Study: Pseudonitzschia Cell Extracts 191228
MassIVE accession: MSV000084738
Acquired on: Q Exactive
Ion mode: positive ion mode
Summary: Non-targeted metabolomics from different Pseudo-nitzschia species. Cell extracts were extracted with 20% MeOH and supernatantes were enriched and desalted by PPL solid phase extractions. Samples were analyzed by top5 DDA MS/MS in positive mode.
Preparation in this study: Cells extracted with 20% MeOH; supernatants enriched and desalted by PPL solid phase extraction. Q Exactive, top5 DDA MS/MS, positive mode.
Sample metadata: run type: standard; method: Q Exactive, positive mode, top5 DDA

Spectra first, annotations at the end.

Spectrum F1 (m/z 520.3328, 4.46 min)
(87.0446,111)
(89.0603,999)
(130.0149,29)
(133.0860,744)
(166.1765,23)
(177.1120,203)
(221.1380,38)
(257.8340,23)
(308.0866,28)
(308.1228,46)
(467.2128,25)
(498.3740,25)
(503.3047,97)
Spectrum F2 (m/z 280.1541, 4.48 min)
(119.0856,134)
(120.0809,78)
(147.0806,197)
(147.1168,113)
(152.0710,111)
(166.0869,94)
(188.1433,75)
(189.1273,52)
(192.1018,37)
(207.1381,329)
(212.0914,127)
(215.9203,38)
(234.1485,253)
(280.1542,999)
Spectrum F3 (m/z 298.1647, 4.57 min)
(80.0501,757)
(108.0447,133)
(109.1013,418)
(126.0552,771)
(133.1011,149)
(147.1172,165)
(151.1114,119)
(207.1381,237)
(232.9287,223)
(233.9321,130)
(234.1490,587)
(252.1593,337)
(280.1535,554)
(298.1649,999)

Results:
F1 (520.3328): Level 2: undecaethylene glycol | C22H46O12 | [M+NH4]+ | OCCOCCOCCOCCOCCOCCOCCOCCOCCOCCOCCO. Belongs to Organooxygen compounds.
Peaks:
m/z 87.0446 C4H7O2+
m/z 89.0603 C4H9O2+ (*CCOCCO)
m/z 133.0860 C6H13O3+ (*CCOCCOCCO)
m/z 177.1120 C8H17O4+ (*CCOCCOCCOCCO)
m/z 221.1380 C10H21O5+ (*CCOCCOCCOCCOCCO)
F2 (280.1541): Ion formula C15H22NO4+; adduct and structure open.
Peaks:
m/z 119.0856 C9H11+ (C6H11NO4 lost)
m/z 120.0809 C8H10N+ (C7H12O4 lost)
m/z 147.0806 C10H11O+ (C5H11NO3 lost)
m/z 147.1168 C11H15+ (C4H7NO4 lost)
m/z 152.0710 C8H10NO2+ (C7H12O2 lost)
m/z 166.0869 C9H12NO2+ (C6H10O2 lost)
m/z 188.1433 C13H18N+ (C2H4O4 lost)
m/z 189.1273 C13H17O+ (C2H5NO3 lost)
m/z 192.1018 C11H14NO2+ (C4H8O2 lost)
m/z 207.1381 C13H19O2+ (C2H3NO2 lost)
m/z 212.0914 C10H14NO4+ (C5H8 lost)
m/z 234.1485 C14H20NO2+ (CH2O2 lost)
m/z 280.1542 precursor
F3 (298.1647): Ion C15H24NO5+, likely [M+H]+ of C15H23NO5; structure open.
Peaks:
m/z 80.0501 C5H6N+
m/z 108.0447 C6H6NO+ (C9H18O4 lost)
m/z 109.1013 C8H13+ (C7H11NO5 lost)
m/z 126.0552 C6H8NO2+ (C9H16O3 lost)
m/z 133.1011 C10H13+ (C5H11NO5 lost)
m/z 147.1172 C11H15+ (C4H9NO5 lost)
m/z 151.1114 C10H15O+ (C5H9NO4 lost)
m/z 207.1381 C13H19O2+ (C2H5NO3 lost)
m/z 234.1490 C14H20NO2+ (CH2O2 + H2O lost)
m/z 252.1593 C14H22NO3+ (CH2O2 lost)
m/z 298.1649 precursor
